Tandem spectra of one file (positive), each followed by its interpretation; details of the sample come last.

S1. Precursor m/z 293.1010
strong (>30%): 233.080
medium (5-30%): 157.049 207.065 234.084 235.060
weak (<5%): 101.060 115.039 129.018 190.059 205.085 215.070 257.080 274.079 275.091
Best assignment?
C15H17O6+; most likely C15H16O6 as [M+H]+. No structure assigned. Confidence 0.96. tR 505 s.
Fragment ions: 257.080 = C15H13O4+; 235.060 = C12H11O5+; 233.080 = C13H13O4+; 207.065 = C11H11O4+; 157.049 = C7H9O4+

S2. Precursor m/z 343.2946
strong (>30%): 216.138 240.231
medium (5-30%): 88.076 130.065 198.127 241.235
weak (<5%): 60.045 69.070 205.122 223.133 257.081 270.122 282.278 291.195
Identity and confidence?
Ion formula C19H39N2O3+; adduct and structure open. Likely class: Carboxylic acids and derivatives. Confidence 0.99. tR 505 s.
Fragment ions: 282.278 = C18H36NO+; 240.231 = C15H30NO+; 130.065 = C9H8N+; 88.076 = C4H10NO+; 60.045 = C2H6NO+

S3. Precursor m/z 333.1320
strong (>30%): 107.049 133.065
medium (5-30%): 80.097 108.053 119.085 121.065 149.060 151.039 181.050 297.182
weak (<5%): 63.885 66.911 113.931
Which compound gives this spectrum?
Tentative composition C18H21O6+. Confidence 0.79. tR 508 s.
Fragment ions: 181.050 = C9H9O4+; 151.039 = C8H7O3+; 149.060 = C9H9O2+; 133.065 = C9H9O+; 121.065 = C8H9O+; 119.085 = C9H11+; 107.049 = C7H7O+

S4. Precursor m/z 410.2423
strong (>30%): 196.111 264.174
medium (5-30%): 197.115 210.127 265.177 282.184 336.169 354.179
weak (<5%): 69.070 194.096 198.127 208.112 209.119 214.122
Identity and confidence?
C24H32N3O3+; most likely C24H31N3O3 as [M+H]+. No structure assigned. Likely class: Carboxylic acids and derivatives. Confidence 0.99. tR 510 s.
Fragment ions: 354.179 = C20H24N3O3+; 336.169 = C20H22N3O2+; 282.184 = C19H24NO+; 264.174 = C19H22N+; 210.127 = C15H16N+; 196.111 = C14H14N+

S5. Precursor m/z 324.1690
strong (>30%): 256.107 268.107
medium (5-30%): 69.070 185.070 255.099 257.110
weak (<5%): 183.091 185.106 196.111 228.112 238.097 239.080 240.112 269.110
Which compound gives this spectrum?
[M+H]+, C19H21N3O2, C=CC(C)(C)c1[nH]c2ccccc2c1C=C1NC(=O)C(C)NC1=O, neoechinulin A [level 2] Could also be C=CC(C)(C)c1[nH]c2ccccc2c1Cc1[nH]c(=O)c(C)nc1O. tR 511 s.
Fragment ions: 268.107 = C15H14N3O2+; 256.107 = C14H14N3O2+; 255.099 = C14H13N3O2+•; 240.112 = C14H14N3O+; 239.080 = C14H11N2O2+; 238.097 = C14H12N3O+; 228.112 = C13H14N3O+; 196.111 = C14H14N+; 185.106 = C12H13N2+; 185.070 = C11H9N2O+; 183.091 = C12H11N2+; 69.070 = C5H9+

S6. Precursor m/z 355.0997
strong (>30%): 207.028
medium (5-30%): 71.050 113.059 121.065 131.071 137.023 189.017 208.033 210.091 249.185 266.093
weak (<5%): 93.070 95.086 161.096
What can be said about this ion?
C16H19O9+; most likely C16H18O9 as [M+H]+. No structure assigned. Confidence 0.93. tR 514 s.
Fragment ions: 207.028 = C10H7O5+; 161.096 = C11H13O+; 137.023 = C7H5O3+; 131.071 = C6H11O3+; 121.065 = C8H9O+; 113.059 = C6H9O2+; 95.086 = C7H11+; 93.070 = C7H9+; 71.050 = C4H7O+

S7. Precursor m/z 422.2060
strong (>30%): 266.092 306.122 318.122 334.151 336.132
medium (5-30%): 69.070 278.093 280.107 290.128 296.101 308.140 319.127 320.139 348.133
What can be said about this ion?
C24H28N3O4+; most likely C24H27N3O4 as [M+H]+. No structure assigned. Likely class: Indoles and derivatives. Confidence 0.99. tR 519 s.
Fragment ions: 348.133 = C20H18N3O3+; 336.132 = C19H18N3O3+; 320.139 = C19H18N3O2+; 318.122 = C19H16N3O2+; 308.140 = C18H18N3O2+; 306.122 = C18H16N3O2+; 296.101 = C16H14N3O3+; 290.128 = C18H16N3O+; 280.107 = C16H14N3O2+; 278.093 = C16H12N3O2+; 266.092 = C15H12N3O2+; 69.070 = C5H9+

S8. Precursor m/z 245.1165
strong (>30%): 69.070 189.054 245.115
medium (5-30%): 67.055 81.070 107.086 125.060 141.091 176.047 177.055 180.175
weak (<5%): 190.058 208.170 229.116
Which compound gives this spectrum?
Ion formula C15H17O3+; adduct and structure open. Confidence 1.00. tR 522 s.
Fragment ions: 245.115 = C15H17O3+ (precursor); 189.054 = C11H9O3+; 177.055 = C10H9O3+; 141.091 = C8H13O2+; 125.060 = C7H9O2+; 107.086 = C8H11+; 81.070 = C6H9+; 69.070 = C5H9+; 67.055 = C5H7+

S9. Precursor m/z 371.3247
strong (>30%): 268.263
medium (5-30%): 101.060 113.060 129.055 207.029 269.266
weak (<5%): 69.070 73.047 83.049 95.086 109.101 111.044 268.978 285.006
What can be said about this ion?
Ion formula C21H43N2O3+; adduct and structure open. Confidence 1.00. tR 525 s.
Fragment ions: 268.263 = C17H34NO+; 129.055 = C6H9O3+; 113.060 = C6H9O2+; 111.044 = C6H7O2+; 101.060 = C5H9O2+

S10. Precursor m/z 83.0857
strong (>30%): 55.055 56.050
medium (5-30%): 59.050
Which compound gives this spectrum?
Ion formula C6H11+; adduct and structure open. Possibly formed in the source. Confidence 0.98. tR 525 s.
Fragment ions: 55.055 = C4H7+

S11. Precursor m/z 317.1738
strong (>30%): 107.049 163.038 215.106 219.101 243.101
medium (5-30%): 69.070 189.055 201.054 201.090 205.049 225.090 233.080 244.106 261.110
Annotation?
C19H25O4+; most likely C19H24O4 as [M+H]+. No structure assigned. Confidence 0.85. tR 527 s.
Fragment ions: 243.101 = C15H15O3+; 233.080 = C13H13O4+; 219.101 = C13H15O3+; 215.106 = C14H15O2+; 205.049 = C11H9O4+; 201.090 = C13H13O2+; 201.054 = C12H9O3+; 189.055 = C11H9O3+; 163.038 = C9H7O3+; 107.049 = C7H7O+; 69.070 = C5H9+

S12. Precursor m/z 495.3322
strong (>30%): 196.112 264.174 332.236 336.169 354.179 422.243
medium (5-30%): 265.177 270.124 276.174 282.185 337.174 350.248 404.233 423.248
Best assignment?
C29H43N4O3+; most likely C29H39N3O3 as [M+NH4]+. No structure assigned. Confidence 0.99. tR 530 s.
Fragment ions: 422.243 = C25H32N3O3+; 404.233 = C27H32O3+•; 354.179 = C20H24N3O3+; 350.248 = C24H32NO+; 336.169 = C20H22N3O2+; 332.236 = C24H30N+; 282.185 = C19H24NO+; 276.174 = C20H22N+; 270.124 = C15H16N3O2+; 264.174 = C19H22N+; 196.112 = C14H14N+

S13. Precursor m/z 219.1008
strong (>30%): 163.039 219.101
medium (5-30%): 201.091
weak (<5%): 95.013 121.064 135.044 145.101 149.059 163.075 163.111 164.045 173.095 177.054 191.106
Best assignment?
Ion formula C13H15O3+; adduct and structure open. Confidence 1.00. tR 532 s.
Fragment ions: 219.101 = C13H15O3+ (precursor); 201.091 = C13H13O2+; 191.106 = C12H15O2+; 173.095 = C12H13O+; 163.039 = C9H7O3+; 145.101 = C11H13+; 135.044 = C8H7O2+; 121.064 = C8H9O+; 95.013 = C5H3O2+

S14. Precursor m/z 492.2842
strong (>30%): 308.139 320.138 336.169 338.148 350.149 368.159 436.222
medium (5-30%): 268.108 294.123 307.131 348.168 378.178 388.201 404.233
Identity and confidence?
C29H38N3O4+; most likely C29H37N3O4 as [M+H]+. No structure assigned. Confidence 0.95. tR 533 s.
Fragment ions: 436.222 = C25H30N3O4+; 404.233 = C25H30N3O2+; 388.201 = C24H26N3O2+; 368.159 = C20H22N3O4+; 350.149 = C20H20N3O3+; 338.148 = C19H20N3O3+; 336.169 = C20H22N3O2+; 320.138 = C19H18N3O2+; 308.139 = C18H18N3O2+; 294.123 = C17H16N3O2+; 268.108 = C15H14N3O2+

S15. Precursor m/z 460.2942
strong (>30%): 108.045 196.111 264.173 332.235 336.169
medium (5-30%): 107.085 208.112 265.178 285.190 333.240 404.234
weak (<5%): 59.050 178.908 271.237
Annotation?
C29H38N3O2+; most likely C29H37N3O2 as [M+H]+. No structure assigned. Confidence 0.94. tR 533 s.
Fragment ions: 404.234 = C25H30N3O2+; 336.169 = C20H22N3O2+; 332.235 = C24H30N+; 271.237 = C15H31N2O2+; 264.173 = C19H22N+; 208.112 = C15H14N+; 196.111 = C14H14N+; 108.045 = C6H6NO+; 107.085 = C8H11+; 59.050 = C3H7O+

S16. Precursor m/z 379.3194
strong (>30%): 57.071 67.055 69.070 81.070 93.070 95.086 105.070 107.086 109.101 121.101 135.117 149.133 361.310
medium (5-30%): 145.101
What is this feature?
Ion formula C24H43O3+; adduct and structure open. Confidence 0.98. tR 534 s.
Fragment ions: 361.310 = C24H41O2+; 149.133 = C11H17+; 145.101 = C11H13+; 135.117 = C10H15+; 121.101 = C9H13+; 109.101 = C8H13+; 107.086 = C8H11+; 105.070 = C8H9+; 95.086 = C7H11+; 93.070 = C7H9+; 81.070 = C6H9+; 69.070 = C5H9+; 67.055 = C5H7+; 57.071 = C4H9+

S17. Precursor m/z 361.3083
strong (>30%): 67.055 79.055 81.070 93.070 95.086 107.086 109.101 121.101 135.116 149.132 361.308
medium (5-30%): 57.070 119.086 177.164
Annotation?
Ion formula C24H41O2+; adduct and structure open. Likely class: Fatty Acyls. Confidence 1.00. Possibly an in-source product of S16. tR 534 s.
Fragment ions: 361.308 = C24H41O2+ (precursor); 177.164 = C13H21+; 149.132 = C11H17+; 135.116 = C10H15+; 121.101 = C9H13+; 119.086 = C9H11+; 109.101 = C8H13+; 107.086 = C8H11+; 95.086 = C7H11+; 93.070 = C7H9+; 81.070 = C6H9+; 79.055 = C6H7+; 67.055 = C5H7+; 57.070 = C4H9+

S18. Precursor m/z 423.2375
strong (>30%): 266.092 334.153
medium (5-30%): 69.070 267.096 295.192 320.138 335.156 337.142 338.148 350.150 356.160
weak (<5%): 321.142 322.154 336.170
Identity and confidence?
Ion formula C24H31N4O3+; adduct and structure open. Another ion of the same compound would help confirm this. Confidence 0.96. tR 535 s.
Fragment ions: 350.150 = C20H20N3O3+; 338.148 = C19H20N3O3+; 334.153 = C20H20N3O2+; 322.154 = C19H20N3O2+; 320.138 = C19H18N3O2+; 295.192 = C18H23N4+; 266.092 = C15H12N3O2+; 69.070 = C5H9+

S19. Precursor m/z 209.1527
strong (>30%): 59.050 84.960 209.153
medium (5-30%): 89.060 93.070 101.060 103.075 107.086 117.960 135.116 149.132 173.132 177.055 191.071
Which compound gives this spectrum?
Ion formula C13H21O2+; adduct and structure open. Confidence 0.92. tR 535 s.
Fragment ions: 209.153 = C13H21O2+ (precursor); 173.132 = C13H17+; 149.132 = C11H17+; 135.116 = C10H15+; 107.086 = C8H11+; 103.075 = C5H11O2+; 101.060 = C5H9O2+; 93.070 = C7H9+; 59.050 = C3H7O+
Structure candidates for C13H20O2 [M+H]+, most likely first: 13% Carvyl propionate, C=C(C)C1CC=C(C)C(OC(=O)CC)C1; 3% 2,2,9-trimethyl-8,12-dioxatricyclo[7.2.1.01,6]dodec-5-ene, CC12CCC3(O1)C(=CCCC3(C)C)CO2; 84% something else

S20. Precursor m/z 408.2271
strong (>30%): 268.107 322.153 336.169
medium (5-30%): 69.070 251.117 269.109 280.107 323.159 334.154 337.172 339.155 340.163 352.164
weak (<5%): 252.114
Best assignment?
C24H30N3O3+; most likely C24H29N3O3 as [M+H]+. No structure assigned. Confidence 0.98. tR 536 s.
Fragment ions: 352.164 = C20H22N3O3+; 336.169 = C20H22N3O2+; 334.154 = C20H20N3O2+; 322.153 = C19H20N3O2+; 280.107 = C16H14N3O2+; 268.107 = C15H14N3O2+; 252.114 = C15H14N3O+; 251.117 = C16H15N2O+; 69.070 = C5H9+

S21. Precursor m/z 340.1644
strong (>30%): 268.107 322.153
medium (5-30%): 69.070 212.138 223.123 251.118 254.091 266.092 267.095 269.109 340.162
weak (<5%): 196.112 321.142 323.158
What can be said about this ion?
Tentative composition C19H22N3O3+. Confidence 0.83. tR 537 s.
Fragment ions: 340.162 = C19H22N3O3+ (precursor); 322.153 = C19H20N3O2+; 268.107 = C15H14N3O2+; 266.092 = C15H12N3O2+; 254.091 = C14H12N3O2+; 251.118 = C16H15N2O+; 223.123 = C15H15N2+; 69.070 = C5H9+

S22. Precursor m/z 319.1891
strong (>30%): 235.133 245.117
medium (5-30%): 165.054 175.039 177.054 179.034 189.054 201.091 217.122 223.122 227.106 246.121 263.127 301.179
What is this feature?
Ion formula C19H27O4+; adduct and structure open. Confidence 1.00. tR 538 s.
Fragment ions: 301.179 = C19H25O3+; 263.127 = C15H19O4+; 245.117 = C15H17O3+; 235.133 = C14H19O3+; 217.122 = C14H17O2+; 201.091 = C13H13O2+; 189.054 = C11H9O3+; 179.034 = C9H7O4+; 177.054 = C10H9O3+; 175.039 = C10H7O3+; 165.054 = C9H9O3+

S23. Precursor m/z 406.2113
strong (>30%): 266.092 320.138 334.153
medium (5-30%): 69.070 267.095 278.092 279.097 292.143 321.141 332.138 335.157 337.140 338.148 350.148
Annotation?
C24H28N3O3+; most likely C24H27N3O3 as [M+H]+. No structure assigned. Confidence 0.97. tR 538 s.
Fragment ions: 350.148 = C20H20N3O3+; 338.148 = C19H20N3O3+; 334.153 = C20H20N3O2+; 332.138 = C20H18N3O2+; 320.138 = C19H18N3O2+; 292.143 = C18H18N3O+; 278.092 = C16H12N3O2+; 266.092 = C15H12N3O2+; 69.070 = C5H9+
Structure candidates for C24H27N3O3 [M+H]+, most likely first: 8% C=CC(C)(C)c1[nH]c2ccc(CC3OC3(C)C)cc2c1C=c1[nH]c(=O)c(=C)[nH]c1=O; 4% C=CC(C)(C)c1[nH]c2ccc(CC(O)C(=C)C)cc2c1C=c1[nH]c(=O)c(=C)[nH]c1=O (in silico); 88% something else

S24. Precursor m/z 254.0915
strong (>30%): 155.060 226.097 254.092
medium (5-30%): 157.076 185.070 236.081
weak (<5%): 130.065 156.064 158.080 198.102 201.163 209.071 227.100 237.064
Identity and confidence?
Ion formula C14H12N3O2+; adduct and structure open. Confidence 1.00. tR 538 s.
Fragment ions: 254.092 = C14H12N3O2+ (precursor); 237.064 = C14H9N2O2+; 236.081 = C14H10N3O+; 226.097 = C13H12N3O+; 209.071 = C13H9N2O+; 185.070 = C11H9N2O+; 157.076 = C10H9N2+; 155.060 = C10H7N2+

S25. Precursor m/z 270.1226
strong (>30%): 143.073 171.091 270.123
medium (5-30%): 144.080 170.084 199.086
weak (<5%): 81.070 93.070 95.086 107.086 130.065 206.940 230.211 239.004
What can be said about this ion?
C15H16N3O2+; most likely C15H15N3O2 as [M+H]+. No structure assigned. Confidence 0.97. tR 539 s.
Fragment ions: 270.123 = C15H16N3O2+ (precursor); 199.086 = C12H11N2O+; 171.091 = C11H11N2+; 170.084 = C11H10N2+•; 144.080 = C10H10N+; 143.073 = C10H9N+•
Structure candidates for C15H15N3O2 [M+H]+, most likely first: 25% CC1NC(=O)C2Cc3c([nH]c4ccccc34)CN2C1=O; 75% something else

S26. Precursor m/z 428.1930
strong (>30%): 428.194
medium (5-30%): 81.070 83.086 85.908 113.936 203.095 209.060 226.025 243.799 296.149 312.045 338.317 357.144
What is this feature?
C24H27N3NaO3+; most likely C24H27N3O3 as [M+Na]+. No structure assigned. Another ion of the same compound would help confirm this. Confidence 0.92. tR 539 s.
Fragment ions: 428.194 = C24H27N3NaO3+ (precursor); 357.144 = C20H20N3NaO2+•; 296.149 = C16H21N2NaO2+•; 209.060 = C14H9O2+; 83.086 = C6H11+; 81.070 = C6H9+

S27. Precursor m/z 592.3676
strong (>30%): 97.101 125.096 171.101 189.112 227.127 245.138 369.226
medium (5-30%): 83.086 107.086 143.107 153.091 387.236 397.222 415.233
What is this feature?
C29H54NO11+; most likely C29H50O11 as [M+NH4]+. No structure assigned. Confidence 0.97. tR 539 s.
Fragment ions: 415.233 = C21H35O8+; 387.236 = C20H35O7+; 369.226 = C20H33O6+; 245.138 = C12H21O5+; 227.127 = C12H19O4+; 189.112 = C9H17O4+; 171.101 = C9H15O3+; 153.091 = C9H13O2+; 143.107 = C8H15O2+; 125.096 = C8H13O+; 107.086 = C8H11+; 97.101 = C7H13+; 83.086 = C6H11+

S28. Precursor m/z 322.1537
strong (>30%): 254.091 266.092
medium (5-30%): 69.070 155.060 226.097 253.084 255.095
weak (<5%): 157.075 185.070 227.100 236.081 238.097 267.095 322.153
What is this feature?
Ion formula C19H20N3O2+; adduct and structure open. Likely class: Indoles and derivatives. Confidence 1.00. tR 540 s.
Fragment ions: 322.153 = C19H20N3O2+ (precursor); 266.092 = C15H12N3O2+; 254.091 = C14H12N3O2+; 226.097 = C13H12N3O+; 155.060 = C10H7N2+; 69.070 = C5H9+

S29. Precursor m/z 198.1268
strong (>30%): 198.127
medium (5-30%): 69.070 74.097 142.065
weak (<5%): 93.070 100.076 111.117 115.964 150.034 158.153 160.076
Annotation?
Tentative composition C14H16N+. Confidence 0.79. tR 541 s.
Fragment ions: 198.127 = C14H16N+ (precursor); 142.065 = C10H8N+; 93.070 = C7H9+; 69.070 = C5H9+

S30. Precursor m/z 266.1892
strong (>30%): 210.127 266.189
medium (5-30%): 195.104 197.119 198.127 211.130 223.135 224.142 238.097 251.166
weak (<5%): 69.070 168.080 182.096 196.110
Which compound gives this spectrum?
Ion formula C19H24N+; adduct and structure open. Confidence 0.99. tR 542 s.
Fragment ions: 266.189 = C19H24N+ (precursor); 251.166 = C18H21N+•; 224.142 = C16H18N+; 210.127 = C15H16N+; 198.127 = C14H16N+; 195.104 = C14H13N+•

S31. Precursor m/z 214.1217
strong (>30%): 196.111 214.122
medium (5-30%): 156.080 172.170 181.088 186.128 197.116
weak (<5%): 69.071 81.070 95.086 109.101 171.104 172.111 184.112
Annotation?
C14H16NO+; most likely C14H15NO as [M+H]+. No structure assigned. Confidence 0.90. tR 544 s.
Fragment ions: 214.122 = C14H16NO+ (precursor); 196.111 = C14H14N+; 186.128 = C13H16N+; 156.080 = C11H10N+; 95.086 = C7H11+
Structure candidates for C14H15NO [M+H]+, most likely first: 10% [6-[(1E)-3-methylbuta-1,3-dienyl]-1H-indol-3-yl]methanol, C=C(C)C=Cc1ccc2c(CO)c[nH]c2c1; 90% something else

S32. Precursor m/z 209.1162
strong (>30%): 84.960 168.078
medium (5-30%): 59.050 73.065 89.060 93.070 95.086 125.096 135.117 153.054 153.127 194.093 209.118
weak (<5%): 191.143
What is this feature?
C12H17O3+; most likely C12H16O3 as [M+H]+. No structure assigned. Likely class: Phenol ethers. Confidence 0.96. tR 545 s.
Fragment ions: 209.118 = C12H17O3+ (precursor); 194.093 = C11H14O3+•; 168.078 = C9H12O3+•; 153.127 = C10H17O+; 153.054 = C8H9O3+; 135.117 = C10H15+; 125.096 = C8H13O+; 95.086 = C7H11+; 93.070 = C7H9+; 73.065 = C4H9O+; 59.050 = C3H7O+
Structure candidates for C12H16O3 [M+H]+, most likely first: 50% Elemicin, C=CCc1cc(OC)c(OC)c(OC)c1; 22% gamma-Asarone, C=CCc1cc(OC)c(OC)cc1OC; 28% something else

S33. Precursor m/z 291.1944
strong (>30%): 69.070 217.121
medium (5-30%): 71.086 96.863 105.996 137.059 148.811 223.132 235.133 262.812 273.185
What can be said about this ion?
Ion formula C18H27O3+; adduct and structure open. Confidence 1.00. tR 545 s.
Fragment ions: 273.185 = C18H25O2+; 235.133 = C14H19O3+; 223.132 = C13H19O3+; 217.121 = C14H17O2+; 137.059 = C8H9O2+; 71.086 = C5H11+; 69.070 = C5H9+

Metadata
Listed for the study as a whole: Bacteria, Fungi
MS platform: Q Exactive Plus
Study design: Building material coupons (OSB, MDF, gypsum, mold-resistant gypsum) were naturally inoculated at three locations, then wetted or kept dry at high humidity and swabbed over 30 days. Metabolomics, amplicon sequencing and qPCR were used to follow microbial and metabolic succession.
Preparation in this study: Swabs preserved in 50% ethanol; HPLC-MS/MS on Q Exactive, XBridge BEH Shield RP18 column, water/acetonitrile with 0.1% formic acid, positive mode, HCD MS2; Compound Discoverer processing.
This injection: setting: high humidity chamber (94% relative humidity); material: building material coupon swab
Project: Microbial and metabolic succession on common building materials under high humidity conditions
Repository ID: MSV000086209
